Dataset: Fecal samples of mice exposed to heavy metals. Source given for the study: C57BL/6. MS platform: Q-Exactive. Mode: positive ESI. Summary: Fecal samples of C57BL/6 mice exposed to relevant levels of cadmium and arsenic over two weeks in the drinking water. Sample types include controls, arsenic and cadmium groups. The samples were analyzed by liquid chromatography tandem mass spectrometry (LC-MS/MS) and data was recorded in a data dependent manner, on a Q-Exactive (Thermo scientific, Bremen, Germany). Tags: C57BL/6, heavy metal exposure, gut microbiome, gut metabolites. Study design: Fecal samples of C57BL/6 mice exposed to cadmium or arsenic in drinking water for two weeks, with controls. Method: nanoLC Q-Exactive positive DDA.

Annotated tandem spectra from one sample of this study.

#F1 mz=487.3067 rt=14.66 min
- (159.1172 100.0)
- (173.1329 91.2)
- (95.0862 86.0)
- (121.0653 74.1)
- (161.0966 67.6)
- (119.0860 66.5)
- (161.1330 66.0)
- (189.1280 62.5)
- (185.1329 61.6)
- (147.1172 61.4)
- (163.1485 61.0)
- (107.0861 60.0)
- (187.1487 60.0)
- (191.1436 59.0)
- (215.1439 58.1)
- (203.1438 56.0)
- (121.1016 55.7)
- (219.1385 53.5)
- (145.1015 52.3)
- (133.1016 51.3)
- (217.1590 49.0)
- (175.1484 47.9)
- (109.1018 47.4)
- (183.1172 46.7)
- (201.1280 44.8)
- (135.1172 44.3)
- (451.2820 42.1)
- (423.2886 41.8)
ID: Ion formula C29H43O6+; adduct and structure open. (p = 0.99).
Assigned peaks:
m/z 95.0862 C7H11+
m/z 107.0861 C8H11+
m/z 109.1018 C8H13+
m/z 119.0860 C9H11+
m/z 121.0653 C8H9O+
m/z 121.1016 C9H13+
m/z 133.1016 C10H13+
m/z 135.1172 C10H15+
m/z 145.1015 C11H13+
m/z 147.1172 C11H15+
m/z 159.1172 C12H15+
m/z 161.0966 C11H13O+
m/z 161.1330 C12H17+
m/z 163.1485 C12H19+
m/z 173.1329 C13H17+
m/z 175.1484 C13H19+
m/z 183.1172 C14H15+
m/z 185.1329 C14H17+
m/z 187.1487 C14H19+
m/z 189.1280 C13H17O+
m/z 191.1436 C13H19O+
m/z 201.1280 C14H17O+
m/z 203.1438 C14H19O+
m/z 215.1439 C15H19O+
m/z 217.1590 C15H21O+
m/z 219.1385 C14H19O2+

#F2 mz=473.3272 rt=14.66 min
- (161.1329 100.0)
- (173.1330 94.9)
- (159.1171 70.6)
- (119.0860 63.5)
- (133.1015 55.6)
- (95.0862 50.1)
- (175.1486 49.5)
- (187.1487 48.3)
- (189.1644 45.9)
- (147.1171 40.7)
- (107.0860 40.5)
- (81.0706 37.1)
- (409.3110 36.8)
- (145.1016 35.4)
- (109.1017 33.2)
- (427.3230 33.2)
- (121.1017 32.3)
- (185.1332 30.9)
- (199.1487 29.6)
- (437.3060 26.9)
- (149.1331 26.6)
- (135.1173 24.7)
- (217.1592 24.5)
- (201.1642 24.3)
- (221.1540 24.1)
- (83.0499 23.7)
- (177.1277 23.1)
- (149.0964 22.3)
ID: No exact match. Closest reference: a known compound, C=C(C)C1CCC2(C(=O)O)CCC3(C)C(CCC4C5(C)CCC(=O)C(C)(C)C5C(O)CC43C)C12 ([M+H]+ 471.3469), shifted by +1.9793 (+O -CH2). Ion C29H45O5+, neutral C29H44O5. Treat the relationship as a lead only.
Assigned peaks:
m/z 81.0706 C6H9+
m/z 83.0499 C5H7O+
m/z 95.0862 C7H11+
m/z 107.0860 C8H11+
m/z 109.1017 C8H13+
m/z 119.0860 C9H11+
m/z 121.1017 C9H13+
m/z 133.1015 C10H13+
m/z 135.1173 C10H15+
m/z 145.1016 C11H13+
m/z 147.1171 C11H15+
m/z 149.0964 C10H13O+
m/z 149.1331 C11H17+
m/z 159.1171 C12H15+
m/z 161.1329 C12H17+
m/z 173.1330 C13H17+
m/z 175.1486 C13H19+
m/z 177.1277 C12H17O+
m/z 185.1332 C14H17+
m/z 187.1487 C14H19+
m/z 189.1644 C14H21+
m/z 199.1487 C15H19+
m/z 201.1642 C15H21+
m/z 217.1592 C15H21O+
m/z 221.1540 C14H21O2+
m/z 409.3110 C28H41O2+ (loss of CH2O2 + H2O)
m/z 437.3060 C29H41O3+ (loss of 2 H2O)

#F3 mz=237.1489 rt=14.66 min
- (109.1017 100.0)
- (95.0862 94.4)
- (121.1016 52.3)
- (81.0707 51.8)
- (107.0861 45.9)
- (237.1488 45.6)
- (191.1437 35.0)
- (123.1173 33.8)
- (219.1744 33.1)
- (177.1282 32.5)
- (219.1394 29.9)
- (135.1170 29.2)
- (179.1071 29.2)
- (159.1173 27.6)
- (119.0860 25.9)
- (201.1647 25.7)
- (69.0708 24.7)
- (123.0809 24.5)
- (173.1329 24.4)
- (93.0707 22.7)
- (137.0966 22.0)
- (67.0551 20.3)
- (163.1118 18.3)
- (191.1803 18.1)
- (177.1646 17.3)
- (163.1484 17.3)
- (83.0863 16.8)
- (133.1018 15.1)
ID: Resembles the [M+H]+ spectrum of 5-(1,2,4a,5-tetramethyl-7-oxo-3,4,8,8a-tetrahydro-2H-naphthalen-1-yl)-3-methylpentanoic acid (CC1=CC(=O)CC2C1(C)CCC(C)C2(C)CCC(C)CC(=O)O, m/z 321.2424); the precursor differs by -C6H12. That gives C14H20O3 ([M+H]+). The link is tentative.
Assigned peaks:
m/z 67.0551 C5H7+
m/z 69.0708 C5H9+
m/z 81.0707 C6H9+
m/z 83.0863 C6H11+
m/z 93.0707 C7H9+
m/z 95.0862 C7H11+
m/z 107.0861 C8H11+
m/z 109.1017 C8H13+
m/z 119.0860 C9H11+
m/z 121.1016 C9H13+
m/z 123.0809 C8H11O+
m/z 123.1173 C9H15+
m/z 133.1018 C10H13+
m/z 135.1170 C10H15+
m/z 137.0966 C9H13O+
m/z 159.1173 C12H15+ (loss of C2H6O3)
m/z 163.1118 C11H15O+ (loss of C3H6O2)
m/z 163.1484 C12H19+ (loss of C2H2O3)
m/z 173.1329 C13H17+ (loss of CH2O2 + H2O)
m/z 177.1282 C12H17O+ (loss of C2H4O2)
m/z 191.1437 C13H19O+ (loss of CH2O2)
m/z 219.1394 C14H19O2+ (loss of H2O)
m/z 237.1488 C14H21O3+ (precursor)
